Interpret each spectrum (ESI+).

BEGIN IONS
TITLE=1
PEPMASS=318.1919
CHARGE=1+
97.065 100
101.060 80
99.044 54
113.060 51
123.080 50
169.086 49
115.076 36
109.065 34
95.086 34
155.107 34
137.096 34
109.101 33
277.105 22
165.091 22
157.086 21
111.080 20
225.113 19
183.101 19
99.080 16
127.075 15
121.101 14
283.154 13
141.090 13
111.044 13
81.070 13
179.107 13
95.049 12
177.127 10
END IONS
Ion C15H28NO6+, likely [M+NH4]+ of C15H24O6; structure open. Elutes at 10.1 min.
Peak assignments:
- 81.070 C6H9+
- 95.049 C6H7O+
- 95.086 C7H11+
- 97.065 C6H9O+
- 99.044 C5H7O2+
- 99.080 C6H11O+
- 101.060 C5H9O2+
- 109.065 C7H9O+
- 109.101 C8H13+
- 111.044 C6H7O2+
- 111.080 C7H11O+
- 113.060 C6H9O2+
- 115.076 C6H11O2+
- 121.101 C9H13+
- 123.080 C8H11O+
- 127.075 C7H11O2+
- 137.096 C9H13O+
- 141.090 C8H13O2+
- 155.107 C9H15O2+
- 157.086 C8H13O3+
- 165.091 C10H13O2+
- 169.086 C9H13O3+
- 177.127 C12H17O+
- 183.101 C10H15O3+
- 225.113 C12H17O4+ (loss of C3H11NO2)
- 283.154 C15H23O5+ (loss of H2O + NH3)

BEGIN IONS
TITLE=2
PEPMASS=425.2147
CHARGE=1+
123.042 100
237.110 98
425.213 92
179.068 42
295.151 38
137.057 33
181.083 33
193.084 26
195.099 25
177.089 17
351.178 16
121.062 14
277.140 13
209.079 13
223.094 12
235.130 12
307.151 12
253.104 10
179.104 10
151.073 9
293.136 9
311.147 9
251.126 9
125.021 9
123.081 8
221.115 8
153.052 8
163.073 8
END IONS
Ion C20H34NaO8+, likely [M+Na]+ of C20H34O8; structure open. Elutes at 10.2 min.
Peak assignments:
- 121.062 C6H10NaO+
- 123.042 C5H8NaO2+
- 123.081 C8H11O+
- 125.021 C4H6NaO3+
- 137.057 C6H10NaO2+
- 151.073 C7H12NaO2+
- 153.052 C6H10NaO3+
- 163.073 C8H12NaO2+
- 177.089 C9H14NaO2+
- 179.068 C8H12NaO3+
- 179.104 C9H16NaO2+
- 181.083 C8H14NaO3+
- 193.084 C9H14NaO3+
- 195.099 C9H16NaO3+
- 209.079 C9H14NaO4+
- 221.115 C11H18NaO3+
- 223.094 C10H16NaO4+
- 235.130 C12H20NaO3+
- 237.110 C11H18NaO4+
- 251.126 C12H20NaO4+
- 253.104 C11H18NaO5+
- 277.140 C14H22NaO4+
- 293.136 C14H22NaO5+
- 295.151 C14H24NaO5+
- 307.151 C15H24NaO5+
- 311.147 C14H24NaO6+
- 351.178 C17H28NaO6+ (loss of C3H6O2)
- 425.213 C20H34NaO8+ precursor

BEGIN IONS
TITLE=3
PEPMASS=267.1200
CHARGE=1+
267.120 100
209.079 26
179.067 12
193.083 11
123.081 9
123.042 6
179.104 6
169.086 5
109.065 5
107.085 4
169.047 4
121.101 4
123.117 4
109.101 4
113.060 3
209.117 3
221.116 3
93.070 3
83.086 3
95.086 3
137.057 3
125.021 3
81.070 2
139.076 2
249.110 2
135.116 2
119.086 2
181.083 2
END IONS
The ion is C12H20NaO5+. Elutes at 10.2 min.
Peak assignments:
- 81.070 C6H9+
- 83.086 C6H11+
- 93.070 C7H9+
- 95.086 C7H11+
- 107.085 C8H11+
- 109.065 C7H9O+
- 109.101 C8H13+
- 113.060 C6H9O2+
- 119.086 C9H11+
- 121.101 C9H13+
- 123.042 C5H8NaO2+
- 123.081 C8H11O+
- 123.117 C9H15+
- 125.021 C4H6NaO3+
- 135.116 C10H15+
- 137.057 C6H10NaO2+
- 139.076 C8H11O2+
- 169.047 C6H10NaO4+ (loss of C6H10O)
- 169.086 C9H13O3+ (loss of C3H7NaO2)
- 179.067 C8H12NaO3+ (loss of C4H8O2)
- 179.104 C9H16NaO2+ (loss of C3H4O3)
- 181.083 C8H14NaO3+ (loss of C4H6O2)
- 193.083 C9H14NaO3+ (loss of C3H6O2)
- 209.079 C9H14NaO4+ (loss of C3H6O)
- 209.117 C12H17O3+ (loss of H3NaO2)
- 249.110 C12H18NaO4+ (loss of H2O)
- 267.120 C12H20NaO5+ precursor

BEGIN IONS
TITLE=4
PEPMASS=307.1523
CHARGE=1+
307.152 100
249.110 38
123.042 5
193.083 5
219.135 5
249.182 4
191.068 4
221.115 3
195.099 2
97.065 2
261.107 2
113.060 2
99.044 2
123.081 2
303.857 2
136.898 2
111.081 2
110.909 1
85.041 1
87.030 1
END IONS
Ion C15H24NaO5+, likely [M+Na]+ of C15H24O5; structure open. Elutes at 10.2 min.
Peak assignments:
- 97.065 C6H9O+
- 99.044 C5H7O2+
- 113.060 C6H9O2+
- 123.042 C5H8NaO2+
- 123.081 C8H11O+
- 191.068 C9H12NaO3+
- 193.083 C9H14NaO3+
- 195.099 C9H16NaO3+
- 219.135 C12H20NaO2+ (loss of C3H4O3)
- 221.115 C11H18NaO3+ (loss of C4H6O2)
- 249.110 C12H18NaO4+ (loss of C3H6O)
- 307.152 C15H24NaO5+ precursor

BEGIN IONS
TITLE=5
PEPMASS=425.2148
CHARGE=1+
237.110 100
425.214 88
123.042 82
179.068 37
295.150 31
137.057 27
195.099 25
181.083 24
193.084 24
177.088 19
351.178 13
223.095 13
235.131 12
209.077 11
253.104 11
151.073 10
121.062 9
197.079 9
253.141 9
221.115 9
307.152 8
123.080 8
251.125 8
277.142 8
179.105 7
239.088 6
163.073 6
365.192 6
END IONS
Ion C20H34NaO8+, likely [M+Na]+ of C20H34O8; structure open. Elutes at 10.3 min.
Peak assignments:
- 121.062 C6H10NaO+
- 123.042 C5H8NaO2+
- 123.080 C8H11O+
- 137.057 C6H10NaO2+
- 151.073 C7H12NaO2+
- 163.073 C8H12NaO2+
- 177.088 C9H14NaO2+
- 179.068 C8H12NaO3+
- 179.105 C9H16NaO2+
- 181.083 C8H14NaO3+
- 193.084 C9H14NaO3+
- 195.099 C9H16NaO3+
- 197.079 C8H14NaO4+
- 209.077 C9H14NaO4+
- 221.115 C11H18NaO3+
- 223.095 C10H16NaO4+
- 235.131 C12H20NaO3+
- 237.110 C11H18NaO4+
- 239.088 C10H16NaO5+
- 251.125 C12H20NaO4+
- 253.104 C11H18NaO5+
- 253.141 C12H22NaO4+
- 307.152 C15H24NaO5+
- 351.178 C17H28NaO6+ (loss of C3H6O2)
- 425.214 C20H34NaO8+ precursor

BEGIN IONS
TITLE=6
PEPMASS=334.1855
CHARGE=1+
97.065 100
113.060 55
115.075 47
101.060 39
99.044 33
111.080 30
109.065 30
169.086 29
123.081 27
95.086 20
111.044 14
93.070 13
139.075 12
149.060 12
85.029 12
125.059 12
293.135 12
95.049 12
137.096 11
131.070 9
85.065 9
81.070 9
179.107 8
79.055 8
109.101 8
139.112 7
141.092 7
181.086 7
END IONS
Ion C15H28NO7+, likely [M+NH4]+ of C15H24O7; structure open. Elutes at 10.3 min.
Peak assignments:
- 79.055 C6H7+
- 81.070 C6H9+
- 85.029 C4H5O2+
- 85.065 C5H9O+
- 93.070 C7H9+
- 95.049 C6H7O+
- 95.086 C7H11+
- 97.065 C6H9O+
- 99.044 C5H7O2+
- 101.060 C5H9O2+
- 109.065 C7H9O+
- 109.101 C8H13+
- 111.044 C6H7O2+
- 111.080 C7H11O+
- 113.060 C6H9O2+
- 115.075 C6H11O2+
- 123.081 C8H11O+
- 125.059 C7H9O2+
- 131.070 C6H11O3+
- 137.096 C9H13O+
- 139.075 C8H11O2+
- 139.112 C9H15O+
- 141.092 C8H13O2+
- 149.060 C9H9O2+
- 169.086 C9H13O3+
- 179.107 C11H15O2+
- 181.086 C10H13O3+

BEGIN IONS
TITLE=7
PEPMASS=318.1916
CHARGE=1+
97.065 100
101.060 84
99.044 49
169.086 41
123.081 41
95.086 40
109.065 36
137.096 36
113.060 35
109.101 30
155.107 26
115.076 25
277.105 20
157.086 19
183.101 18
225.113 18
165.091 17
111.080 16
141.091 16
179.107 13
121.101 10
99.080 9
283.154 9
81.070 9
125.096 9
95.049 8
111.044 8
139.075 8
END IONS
Ion C15H28NO6+, likely [M+NH4]+ of C15H24O6; structure open. Elutes at 10.3 min.
Peak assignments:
- 81.070 C6H9+
- 95.049 C6H7O+
- 95.086 C7H11+
- 97.065 C6H9O+
- 99.044 C5H7O2+
- 99.080 C6H11O+
- 101.060 C5H9O2+
- 109.065 C7H9O+
- 109.101 C8H13+
- 111.044 C6H7O2+
- 111.080 C7H11O+
- 113.060 C6H9O2+
- 115.076 C6H11O2+
- 121.101 C9H13+
- 123.081 C8H11O+
- 125.096 C8H13O+
- 137.096 C9H13O+
- 139.075 C8H11O2+
- 141.091 C8H13O2+
- 155.107 C9H15O2+
- 157.086 C8H13O3+
- 165.091 C10H13O2+
- 169.086 C9H13O3+
- 183.101 C10H15O3+
- 225.113 C12H17O4+ (loss of C3H11NO2)
- 283.154 C15H23O5+ (loss of H2O + NH3)

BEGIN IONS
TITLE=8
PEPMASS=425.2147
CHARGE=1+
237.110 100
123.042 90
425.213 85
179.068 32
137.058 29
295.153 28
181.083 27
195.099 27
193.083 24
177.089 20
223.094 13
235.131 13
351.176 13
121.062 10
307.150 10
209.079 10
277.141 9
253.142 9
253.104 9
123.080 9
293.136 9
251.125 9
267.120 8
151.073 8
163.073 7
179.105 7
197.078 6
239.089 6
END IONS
Ion C20H34NaO8+, likely [M+Na]+ of C20H34O8; structure open. Elutes at 10.3 min.
Peak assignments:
- 121.062 C6H10NaO+
- 123.042 C5H8NaO2+
- 123.080 C8H11O+
- 137.058 C6H10NaO2+
- 151.073 C7H12NaO2+
- 163.073 C8H12NaO2+
- 177.089 C9H14NaO2+
- 179.068 C8H12NaO3+
- 179.105 C9H16NaO2+
- 181.083 C8H14NaO3+
- 193.083 C9H14NaO3+
- 195.099 C9H16NaO3+
- 197.078 C8H14NaO4+
- 209.079 C9H14NaO4+
- 223.094 C10H16NaO4+
- 235.131 C12H20NaO3+
- 237.110 C11H18NaO4+
- 239.089 C10H16NaO5+
- 251.125 C12H20NaO4+
- 253.104 C11H18NaO5+
- 253.142 C12H22NaO4+
- 267.120 C12H20NaO5+
- 277.141 C14H22NaO4+
- 293.136 C14H22NaO5+
- 425.213 C20H34NaO8+ precursor

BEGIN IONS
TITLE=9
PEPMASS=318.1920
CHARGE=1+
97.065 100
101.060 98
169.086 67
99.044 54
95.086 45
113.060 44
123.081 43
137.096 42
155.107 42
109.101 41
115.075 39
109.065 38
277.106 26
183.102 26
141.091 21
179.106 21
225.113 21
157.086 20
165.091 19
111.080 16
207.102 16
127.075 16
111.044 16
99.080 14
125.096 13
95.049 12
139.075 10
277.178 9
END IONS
Ion C15H28NO6+, likely [M+NH4]+ of C15H24O6; structure open. Elutes at 10.4 min.
Peak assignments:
- 95.049 C6H7O+
- 95.086 C7H11+
- 97.065 C6H9O+
- 99.044 C5H7O2+
- 99.080 C6H11O+
- 101.060 C5H9O2+
- 109.065 C7H9O+
- 109.101 C8H13+
- 111.044 C6H7O2+
- 111.080 C7H11O+
- 113.060 C6H9O2+
- 115.075 C6H11O2+
- 123.081 C8H11O+
- 125.096 C8H13O+
- 127.075 C7H11O2+
- 137.096 C9H13O+
- 139.075 C8H11O2+
- 141.091 C8H13O2+
- 155.107 C9H15O2+
- 157.086 C8H13O3+
- 165.091 C10H13O2+
- 169.086 C9H13O3+
- 183.102 C10H15O3+
- 207.102 C12H15O3+
- 225.113 C12H17O4+ (loss of C3H11NO2)

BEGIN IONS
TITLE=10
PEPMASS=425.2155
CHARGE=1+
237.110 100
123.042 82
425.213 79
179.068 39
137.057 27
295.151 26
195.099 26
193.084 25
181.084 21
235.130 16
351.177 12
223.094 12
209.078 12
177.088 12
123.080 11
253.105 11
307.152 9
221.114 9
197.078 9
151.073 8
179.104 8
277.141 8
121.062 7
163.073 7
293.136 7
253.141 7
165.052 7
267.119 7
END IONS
Ion C20H34NaO8+, likely [M+Na]+ of C20H34O8; structure open. Elutes at 10.4 min.
Peak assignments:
- 121.062 C6H10NaO+
- 123.042 C5H8NaO2+
- 123.080 C8H11O+
- 137.057 C6H10NaO2+
- 151.073 C7H12NaO2+
- 163.073 C8H12NaO2+
- 165.052 C7H10NaO3+
- 177.088 C9H14NaO2+
- 179.068 C8H12NaO3+
- 179.104 C9H16NaO2+
- 181.084 C8H14NaO3+
- 193.084 C9H14NaO3+
- 195.099 C9H16NaO3+
- 197.078 C8H14NaO4+
- 209.078 C9H14NaO4+
- 221.114 C11H18NaO3+
- 223.094 C10H16NaO4+
- 235.130 C12H20NaO3+
- 237.110 C11H18NaO4+
- 253.105 C11H18NaO5+
- 253.141 C12H22NaO4+
- 267.119 C12H20NaO5+
- 277.141 C14H22NaO4+
- 293.136 C14H22NaO5+
- 295.151 C14H24NaO5+
- 307.152 C15H24NaO5+
- 351.177 C17H28NaO6+ (loss of C3H6O2)
- 425.213 C20H34NaO8+ precursor

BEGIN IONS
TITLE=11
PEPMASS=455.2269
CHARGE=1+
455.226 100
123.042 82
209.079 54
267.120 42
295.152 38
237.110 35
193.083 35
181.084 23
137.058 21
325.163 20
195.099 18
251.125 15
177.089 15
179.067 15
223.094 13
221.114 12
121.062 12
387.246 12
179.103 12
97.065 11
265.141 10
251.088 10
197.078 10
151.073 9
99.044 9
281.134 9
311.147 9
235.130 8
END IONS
Ion C21H36NaO9+, likely [M+Na]+ of C21H36O9; structure open. Elutes at 10.5 min.
Peak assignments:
- 97.065 C6H9O+
- 99.044 C5H7O2+
- 121.062 C6H10NaO+
- 123.042 C5H8NaO2+
- 137.058 C6H10NaO2+
- 151.073 C7H12NaO2+
- 177.089 C9H14NaO2+
- 179.067 C8H12NaO3+
- 179.103 C9H16NaO2+
- 181.084 C8H14NaO3+
- 193.083 C9H14NaO3+
- 195.099 C9H16NaO3+
- 197.078 C8H14NaO4+
- 209.079 C9H14NaO4+
- 221.114 C11H18NaO3+
- 223.094 C10H16NaO4+
- 235.130 C12H20NaO3+
- 237.110 C11H18NaO4+
- 251.088 C11H16NaO5+
- 251.125 C12H20NaO4+
- 265.141 C13H22NaO4+
- 267.120 C12H20NaO5+
- 295.152 C14H24NaO5+
- 311.147 C14H24NaO6+
- 325.163 C15H26NaO6+
- 455.226 C21H36NaO9+ precursor

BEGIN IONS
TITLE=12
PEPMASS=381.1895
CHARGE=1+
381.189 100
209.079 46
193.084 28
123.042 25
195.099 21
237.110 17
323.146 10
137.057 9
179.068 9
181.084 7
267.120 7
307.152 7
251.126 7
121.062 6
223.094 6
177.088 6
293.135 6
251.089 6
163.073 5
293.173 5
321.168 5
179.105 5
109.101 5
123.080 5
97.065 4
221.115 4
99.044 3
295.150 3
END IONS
Ion C18H30NaO7+, likely [M+Na]+ of C18H30O7; structure open. Elutes at 10.5 min.
Peak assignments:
- 97.065 C6H9O+
- 99.044 C5H7O2+
- 109.101 C8H13+
- 121.062 C6H10NaO+
- 123.042 C5H8NaO2+
- 123.080 C8H11O+
- 137.057 C6H10NaO2+
- 163.073 C8H12NaO2+
- 177.088 C9H14NaO2+
- 179.068 C8H12NaO3+
- 179.105 C9H16NaO2+
- 181.084 C8H14NaO3+
- 193.084 C9H14NaO3+
- 195.099 C9H16NaO3+
- 209.079 C9H14NaO4+
- 221.115 C11H18NaO3+
- 223.094 C10H16NaO4+
- 237.110 C11H18NaO4+
- 251.089 C11H16NaO5+
- 251.126 C12H20NaO4+
- 267.120 C12H20NaO5+
- 293.135 C14H22NaO5+ (loss of C4H8O2)
- 293.173 C15H26NaO4+ (loss of C3H4O3)
- 307.152 C15H24NaO5+ (loss of C3H6O2)
- 323.146 C15H24NaO6+ (loss of C3H6O)
- 381.189 C18H30NaO7+ precursor

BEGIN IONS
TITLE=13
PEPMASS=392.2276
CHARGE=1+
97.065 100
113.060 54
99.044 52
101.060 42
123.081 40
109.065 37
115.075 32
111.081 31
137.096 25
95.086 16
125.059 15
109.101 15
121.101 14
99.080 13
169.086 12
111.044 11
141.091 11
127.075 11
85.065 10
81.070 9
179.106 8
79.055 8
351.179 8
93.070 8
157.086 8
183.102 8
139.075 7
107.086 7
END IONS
Ion C18H34NO8+, likely [M+NH4]+ of C18H30O8; structure open. Elutes at 10.5 min.
Structure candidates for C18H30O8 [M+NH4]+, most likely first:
- CC(OCC1CO1)C(OCC1CO1)C(OCC1CO1)C(C)OCC1CO1 (7%)
- C(OCC(COCC1CO1)C(COCC1CO1)COCC1CO1)C1CO1 (4%)
- other (89%)
Peak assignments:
- 79.055 C6H7+
- 81.070 C6H9+
- 85.065 C5H9O+
- 93.070 C7H9+
- 95.086 C7H11+
- 97.065 C6H9O+
- 99.044 C5H7O2+
- 99.080 C6H11O+
- 101.060 C5H9O2+
- 107.086 C8H11+
- 109.065 C7H9O+
- 109.101 C8H13+
- 111.044 C6H7O2+
- 111.081 C7H11O+
- 113.060 C6H9O2+
- 115.075 C6H11O2+
- 121.101 C9H13+
- 123.081 C8H11O+
- 125.059 C7H9O2+
- 127.075 C7H11O2+
- 137.096 C9H13O+
- 139.075 C8H11O2+
- 141.091 C8H13O2+
- 157.086 C8H13O3+
- 169.086 C9H13O3+
- 179.106 C11H15O2+
- 183.102 C10H15O3+

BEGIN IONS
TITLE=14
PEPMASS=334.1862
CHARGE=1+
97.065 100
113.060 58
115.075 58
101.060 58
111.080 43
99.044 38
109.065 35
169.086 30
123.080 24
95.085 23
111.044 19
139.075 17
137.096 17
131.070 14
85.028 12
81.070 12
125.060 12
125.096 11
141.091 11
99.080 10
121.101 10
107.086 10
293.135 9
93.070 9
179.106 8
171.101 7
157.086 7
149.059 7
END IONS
Ion C15H28NO7+, likely [M+NH4]+ of C15H24O7; structure open. Elutes at 10.5 min.
Peak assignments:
- 81.070 C6H9+
- 85.028 C4H5O2+
- 93.070 C7H9+
- 95.085 C7H11+
- 97.065 C6H9O+
- 99.044 C5H7O2+
- 99.080 C6H11O+
- 101.060 C5H9O2+
- 107.086 C8H11+
- 109.065 C7H9O+
- 111.044 C6H7O2+
- 111.080 C7H11O+
- 113.060 C6H9O2+
- 115.075 C6H11O2+
- 121.101 C9H13+
- 123.080 C8H11O+
- 125.060 C7H9O2+
- 125.096 C8H13O+
- 131.070 C6H11O3+
- 137.096 C9H13O+
- 139.075 C8H11O2+
- 141.091 C8H13O2+
- 149.059 C9H9O2+
- 157.086 C8H13O3+
- 169.086 C9H13O3+
- 171.101 C9H15O3+
- 179.106 C11H15O2+

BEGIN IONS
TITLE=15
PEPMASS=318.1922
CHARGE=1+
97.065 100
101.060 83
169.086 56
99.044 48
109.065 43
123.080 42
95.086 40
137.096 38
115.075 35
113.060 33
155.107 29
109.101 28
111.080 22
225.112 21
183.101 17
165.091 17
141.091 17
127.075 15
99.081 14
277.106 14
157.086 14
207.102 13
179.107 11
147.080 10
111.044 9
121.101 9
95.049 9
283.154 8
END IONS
Ion C15H28NO6+, likely [M+NH4]+ of C15H24O6; structure open. Elutes at 10.5 min.
Peak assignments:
- 95.049 C6H7O+
- 95.086 C7H11+
- 97.065 C6H9O+
- 99.044 C5H7O2+
- 99.081 C6H11O+
- 101.060 C5H9O2+
- 109.065 C7H9O+
- 109.101 C8H13+
- 111.044 C6H7O2+
- 111.080 C7H11O+
- 113.060 C6H9O2+
- 115.075 C6H11O2+
- 121.101 C9H13+
- 123.080 C8H11O+
- 127.075 C7H11O2+
- 137.096 C9H13O+
- 141.091 C8H13O2+
- 147.080 C10H11O+
- 155.107 C9H15O2+
- 157.086 C8H13O3+
- 165.091 C10H13O2+
- 169.086 C9H13O3+
- 183.101 C10H15O3+
- 207.102 C12H15O3+
- 225.112 C12H17O4+ (loss of C3H11NO2)
- 283.154 C15H23O5+ (loss of H2O + NH3)

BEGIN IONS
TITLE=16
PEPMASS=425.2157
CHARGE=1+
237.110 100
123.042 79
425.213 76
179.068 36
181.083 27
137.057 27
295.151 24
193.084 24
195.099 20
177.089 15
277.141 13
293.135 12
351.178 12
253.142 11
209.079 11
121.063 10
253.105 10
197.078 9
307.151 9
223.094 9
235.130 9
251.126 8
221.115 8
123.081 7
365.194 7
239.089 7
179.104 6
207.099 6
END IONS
Ion C20H34NaO8+, likely [M+Na]+ of C20H34O8; structure open. Elutes at 10.5 min.
Peak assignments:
- 121.063 C6H10NaO+
- 123.042 C5H8NaO2+
- 123.081 C8H11O+
- 137.057 C6H10NaO2+
- 177.089 C9H14NaO2+
- 179.068 C8H12NaO3+
- 179.104 C9H16NaO2+
- 181.083 C8H14NaO3+
- 193.084 C9H14NaO3+
- 195.099 C9H16NaO3+
- 197.078 C8H14NaO4+
- 207.099 C10H16NaO3+
- 209.079 C9H14NaO4+
- 221.115 C11H18NaO3+
- 223.094 C10H16NaO4+
- 235.130 C12H20NaO3+
- 237.110 C11H18NaO4+
- 239.089 C10H16NaO5+
- 251.126 C12H20NaO4+
- 253.105 C11H18NaO5+
- 253.142 C12H22NaO4+
- 277.141 C14H22NaO4+
- 293.135 C14H22NaO5+
- 295.151 C14H24NaO5+
- 307.151 C15H24NaO5+
- 351.178 C17H28NaO6+ (loss of C3H6O2)
- 365.194 C18H30NaO6+ (loss of C2H4O2)
- 425.213 C20H34NaO8+ precursor

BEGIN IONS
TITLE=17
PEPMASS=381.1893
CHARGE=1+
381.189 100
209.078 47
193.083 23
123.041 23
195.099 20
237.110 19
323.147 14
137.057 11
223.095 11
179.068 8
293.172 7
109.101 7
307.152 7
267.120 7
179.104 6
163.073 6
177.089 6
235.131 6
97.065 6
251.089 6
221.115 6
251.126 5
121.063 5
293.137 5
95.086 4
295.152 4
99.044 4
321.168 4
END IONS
Ion C18H30NaO7+, likely [M+Na]+ of C18H30O7; structure open. Elutes at 10.6 min.
Peak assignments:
- 95.086 C7H11+
- 97.065 C6H9O+
- 99.044 C5H7O2+
- 109.101 C8H13+
- 121.063 C6H10NaO+
- 123.041 C5H8NaO2+
- 137.057 C6H10NaO2+
- 163.073 C8H12NaO2+
- 177.089 C9H14NaO2+
- 179.068 C8H12NaO3+
- 179.104 C9H16NaO2+
- 193.083 C9H14NaO3+
- 195.099 C9H16NaO3+
- 209.078 C9H14NaO4+
- 221.115 C11H18NaO3+
- 223.095 C10H16NaO4+
- 235.131 C12H20NaO3+
- 237.110 C11H18NaO4+
- 251.089 C11H16NaO5+
- 251.126 C12H20NaO4+
- 267.120 C12H20NaO5+
- 293.172 C15H26NaO4+ (loss of C3H4O3)
- 295.152 C14H24NaO5+ (loss of C4H6O2)
- 307.152 C15H24NaO5+ (loss of C3H6O2)
- 321.168 C16H26NaO5+ (loss of C2H4O2)
- 323.147 C15H24NaO6+ (loss of C3H6O)
- 381.189 C18H30NaO7+ precursor

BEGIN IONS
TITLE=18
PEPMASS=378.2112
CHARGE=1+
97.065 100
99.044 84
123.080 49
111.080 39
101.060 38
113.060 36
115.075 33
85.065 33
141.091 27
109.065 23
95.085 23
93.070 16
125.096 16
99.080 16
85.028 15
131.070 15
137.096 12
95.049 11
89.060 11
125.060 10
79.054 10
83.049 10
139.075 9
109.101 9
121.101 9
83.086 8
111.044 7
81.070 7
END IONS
The ion is C17H32NO8+. Elutes at 10.6 min.
Structure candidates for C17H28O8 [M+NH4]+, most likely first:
- C(OCC(COCC1CO1)(COCC1CO1)COCC1CO1)C1CO1 (25%)
- other (75%)
Peak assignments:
- 79.054 C6H7+
- 81.070 C6H9+
- 83.049 C5H7O+
- 83.086 C6H11+
- 85.028 C4H5O2+
- 85.065 C5H9O+
- 89.060 C4H9O2+
- 93.070 C7H9+
- 95.049 C6H7O+
- 95.085 C7H11+
- 97.065 C6H9O+
- 99.044 C5H7O2+
- 99.080 C6H11O+
- 101.060 C5H9O2+
- 109.065 C7H9O+
- 109.101 C8H13+
- 111.044 C6H7O2+
- 111.080 C7H11O+
- 113.060 C6H9O2+
- 115.075 C6H11O2+
- 121.101 C9H13+
- 123.080 C8H11O+
- 125.060 C7H9O2+
- 125.096 C8H13O+
- 131.070 C6H11O3+
- 137.096 C9H13O+
- 139.075 C8H11O2+
- 141.091 C8H13O2+

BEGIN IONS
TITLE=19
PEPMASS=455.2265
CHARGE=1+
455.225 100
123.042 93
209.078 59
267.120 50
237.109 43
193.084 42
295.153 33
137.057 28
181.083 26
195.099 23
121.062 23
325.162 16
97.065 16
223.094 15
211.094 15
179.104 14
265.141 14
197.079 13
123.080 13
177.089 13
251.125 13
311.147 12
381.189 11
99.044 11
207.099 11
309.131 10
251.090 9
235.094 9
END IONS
Ion C21H36NaO9+, likely [M+Na]+ of C21H36O9; structure open. Elutes at 10.6 min.
Peak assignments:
- 97.065 C6H9O+
- 99.044 C5H7O2+
- 121.062 C6H10NaO+
- 123.042 C5H8NaO2+
- 123.080 C8H11O+
- 137.057 C6H10NaO2+
- 177.089 C9H14NaO2+
- 179.104 C9H16NaO2+
- 181.083 C8H14NaO3+
- 193.084 C9H14NaO3+
- 195.099 C9H16NaO3+
- 197.079 C8H14NaO4+
- 207.099 C10H16NaO3+
- 209.078 C9H14NaO4+
- 211.094 C9H16NaO4+
- 223.094 C10H16NaO4+
- 235.094 C11H16NaO4+
- 237.109 C11H18NaO4+
- 251.090 C11H16NaO5+
- 251.125 C12H20NaO4+
- 265.141 C13H22NaO4+
- 267.120 C12H20NaO5+
- 295.153 C14H24NaO5+
- 309.131 C14H22NaO6+
- 311.147 C14H24NaO6+
- 325.162 C15H26NaO6+
- 381.189 C18H30NaO7+ (loss of C3H6O2)
- 455.225 C21H36NaO9+ precursor

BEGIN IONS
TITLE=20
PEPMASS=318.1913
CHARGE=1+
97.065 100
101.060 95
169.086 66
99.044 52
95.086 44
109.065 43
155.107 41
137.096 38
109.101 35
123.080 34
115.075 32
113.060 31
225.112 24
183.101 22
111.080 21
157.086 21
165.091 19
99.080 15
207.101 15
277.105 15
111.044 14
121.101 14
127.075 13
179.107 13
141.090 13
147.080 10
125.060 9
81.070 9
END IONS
The ion is C15H28NO6+. Elutes at 10.6 min.
Peak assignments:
- 81.070 C6H9+
- 95.086 C7H11+
- 97.065 C6H9O+
- 99.044 C5H7O2+
- 99.080 C6H11O+
- 101.060 C5H9O2+
- 109.065 C7H9O+
- 109.101 C8H13+
- 111.044 C6H7O2+
- 111.080 C7H11O+
- 113.060 C6H9O2+
- 115.075 C6H11O2+
- 121.101 C9H13+
- 123.080 C8H11O+
- 125.060 C7H9O2+
- 127.075 C7H11O2+
- 137.096 C9H13O+
- 141.090 C8H13O2+
- 147.080 C10H11O+
- 155.107 C9H15O2+
- 157.086 C8H13O3+
- 165.091 C10H13O2+
- 169.086 C9H13O3+
- 183.101 C10H15O3+
- 207.101 C12H15O3+
- 225.112 C12H17O4+ (loss of C3H11NO2)

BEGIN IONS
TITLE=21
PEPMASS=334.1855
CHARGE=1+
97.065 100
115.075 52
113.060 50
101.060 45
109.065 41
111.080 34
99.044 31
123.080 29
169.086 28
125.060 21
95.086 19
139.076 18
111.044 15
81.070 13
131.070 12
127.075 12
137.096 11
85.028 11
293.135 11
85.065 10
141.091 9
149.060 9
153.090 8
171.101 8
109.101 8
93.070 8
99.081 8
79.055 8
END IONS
Ion C15H28NO7+, likely [M+NH4]+ of C15H24O7; structure open. Elutes at 10.6 min.
Peak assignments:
- 79.055 C6H7+
- 81.070 C6H9+
- 85.028 C4H5O2+
- 85.065 C5H9O+
- 93.070 C7H9+
- 95.086 C7H11+
- 97.065 C6H9O+
- 99.044 C5H7O2+
- 99.081 C6H11O+
- 101.060 C5H9O2+
- 109.065 C7H9O+
- 109.101 C8H13+
- 111.044 C6H7O2+
- 111.080 C7H11O+
- 113.060 C6H9O2+
- 115.075 C6H11O2+
- 123.080 C8H11O+
- 125.060 C7H9O2+
- 127.075 C7H11O2+
- 131.070 C6H11O3+
- 137.096 C9H13O+
- 139.076 C8H11O2+
- 141.091 C8H13O2+
- 149.060 C9H9O2+
- 153.090 C9H13O2+
- 169.086 C9H13O3+
- 171.101 C9H15O3+

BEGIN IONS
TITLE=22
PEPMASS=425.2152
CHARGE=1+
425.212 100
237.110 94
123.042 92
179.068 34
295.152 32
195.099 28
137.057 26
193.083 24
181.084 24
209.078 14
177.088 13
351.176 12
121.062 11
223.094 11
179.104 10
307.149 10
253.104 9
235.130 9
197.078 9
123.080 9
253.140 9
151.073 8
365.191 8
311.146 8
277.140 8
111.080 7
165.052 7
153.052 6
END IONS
Ion C20H34NaO8+, likely [M+Na]+ of C20H34O8; structure open. Elutes at 10.6 min.
Peak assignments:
- 111.080 C7H11O+
- 121.062 C6H10NaO+
- 123.042 C5H8NaO2+
- 123.080 C8H11O+
- 137.057 C6H10NaO2+
- 151.073 C7H12NaO2+
- 153.052 C6H10NaO3+
- 165.052 C7H10NaO3+
- 177.088 C9H14NaO2+
- 179.068 C8H12NaO3+
- 179.104 C9H16NaO2+
- 181.084 C8H14NaO3+
- 193.083 C9H14NaO3+
- 195.099 C9H16NaO3+
- 197.078 C8H14NaO4+
- 209.078 C9H14NaO4+
- 223.094 C10H16NaO4+
- 235.130 C12H20NaO3+
- 237.110 C11H18NaO4+
- 253.104 C11H18NaO5+
- 295.152 C14H24NaO5+
- 311.146 C14H24NaO6+
- 425.212 C20H34NaO8+ precursor

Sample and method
Sample origin: Escherichia coli
Instrument: Q Exactive
Preparation in this study: Extracts of bacterial cultures analysed by LC-MS/MS on a Q Exactive for feature-based molecular networking.
Strain: Nissle
Data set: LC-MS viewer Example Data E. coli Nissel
Keywords: LC-MS viewer, Feature-based Molecular Networking, Metabolomics, Test Data, KO Mutant, E. coli Nissel
Accession: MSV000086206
